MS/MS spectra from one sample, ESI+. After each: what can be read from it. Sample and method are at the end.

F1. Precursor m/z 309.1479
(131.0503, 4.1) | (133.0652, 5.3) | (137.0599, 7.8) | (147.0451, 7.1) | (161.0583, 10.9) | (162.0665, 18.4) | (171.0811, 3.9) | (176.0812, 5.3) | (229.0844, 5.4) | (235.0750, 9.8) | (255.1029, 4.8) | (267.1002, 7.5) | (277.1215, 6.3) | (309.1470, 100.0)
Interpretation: Composition C20H21O3+; not identified further. (p = 0.98). Eluted at 279 s.
Assigned peaks: 133.0652 = C9H9O+ | 137.0599 = C8H9O2+ | 162.0665 = C10H10O2+• | 171.0811 = C12H11O+ | 229.0844 = C14H13O3+ | 235.0750 = C16H11O2+ | 267.1002 = C17H15O3+ | 277.1215 = C19H17O2+ | 309.1470 = precursor

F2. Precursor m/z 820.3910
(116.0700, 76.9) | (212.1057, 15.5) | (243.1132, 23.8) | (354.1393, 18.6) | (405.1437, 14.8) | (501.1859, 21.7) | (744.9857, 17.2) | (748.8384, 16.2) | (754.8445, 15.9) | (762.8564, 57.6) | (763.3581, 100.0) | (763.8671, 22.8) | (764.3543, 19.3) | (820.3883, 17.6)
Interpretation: Not annotated. Eluted at 215 s.

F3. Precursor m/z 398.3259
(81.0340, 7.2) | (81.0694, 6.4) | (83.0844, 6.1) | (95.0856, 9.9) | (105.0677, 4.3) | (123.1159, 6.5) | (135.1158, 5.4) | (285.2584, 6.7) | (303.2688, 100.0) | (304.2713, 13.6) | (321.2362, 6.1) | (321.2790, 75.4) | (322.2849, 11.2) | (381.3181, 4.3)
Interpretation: C23H44NO4+; most likely C23H40O4 as [M+NH4]+. No structure assigned. (p = 0.96). Eluted at 438 s.
Assigned peaks: 81.0340 = C5H5O+ | 81.0694 = C6H9+ | 95.0856 = C7H11+ | 123.1159 = C9H15+ | 135.1158 = C10H15+ | 285.2584 = C21H33+ | 303.2688 = C21H35O+ | 321.2790 = C21H37O2+

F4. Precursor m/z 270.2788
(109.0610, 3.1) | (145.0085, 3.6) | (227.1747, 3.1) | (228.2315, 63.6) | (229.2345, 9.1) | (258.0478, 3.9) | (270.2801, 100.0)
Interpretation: Composition C17H36NO+; not identified further. (p = 0.98). Eluted at 433 s.
Chance of each structure for C17H35NO [M+H]+: N-(propan-2-yl)tetradecanamide, CCCCCCCCCCCCCC(=O)NC(C)C 0.20 | 12-methyl-N-propan-2-yltridecanamide, CC(C)CCCCCCCCCCC(=O)NC(C)C 0.09 | 2-hexyl-N-propan-2-yloctanamide, CCCCCCC(CCCCCC)C(=O)NC(C)C 0.03 | other 0.68
Assigned peaks: 228.2315 = C14H30NO+ | 270.2801 = precursor

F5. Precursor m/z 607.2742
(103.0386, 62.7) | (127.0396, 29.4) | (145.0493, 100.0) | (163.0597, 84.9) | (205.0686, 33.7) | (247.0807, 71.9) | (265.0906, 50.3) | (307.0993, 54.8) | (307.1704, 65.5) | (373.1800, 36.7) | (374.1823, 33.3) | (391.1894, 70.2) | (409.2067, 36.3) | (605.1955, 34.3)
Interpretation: C31H43O12+; most likely C31H42O12 as [M+H]+. No structure assigned. (p = 0.93). Eluted at 223 s.
Assigned peaks: 103.0386 = C4H7O3+ | 127.0396 = C6H7O3+ | 145.0493 = C6H9O4+ | 163.0597 = C6H11O5+ | 247.0807 = C10H15O7+ | 265.0906 = C10H17O8+ | 307.1704 = C21H23O2+ | 409.2067 = C18H33O10+

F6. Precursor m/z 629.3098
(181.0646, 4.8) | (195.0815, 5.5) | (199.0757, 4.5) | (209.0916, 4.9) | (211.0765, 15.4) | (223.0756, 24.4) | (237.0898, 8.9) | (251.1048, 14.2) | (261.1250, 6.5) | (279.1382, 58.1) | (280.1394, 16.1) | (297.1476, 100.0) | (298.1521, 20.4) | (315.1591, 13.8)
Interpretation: Composition C38H45O8+; not identified further. (p = 0.99). Eluted at 221 s.
Assigned peaks: 181.0646 = C13H9O+ | 199.0757 = C13H11O2+ | 223.0756 = C15H11O2+ | 237.0898 = C16H13O2+ | 279.1382 = C19H19O2+ | 297.1476 = C19H21O3+ | 315.1591 = C19H23O4+

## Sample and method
Species: Homo sapiens
MS platform: maXis
Material: feces
Dataset: Danone fermentation study
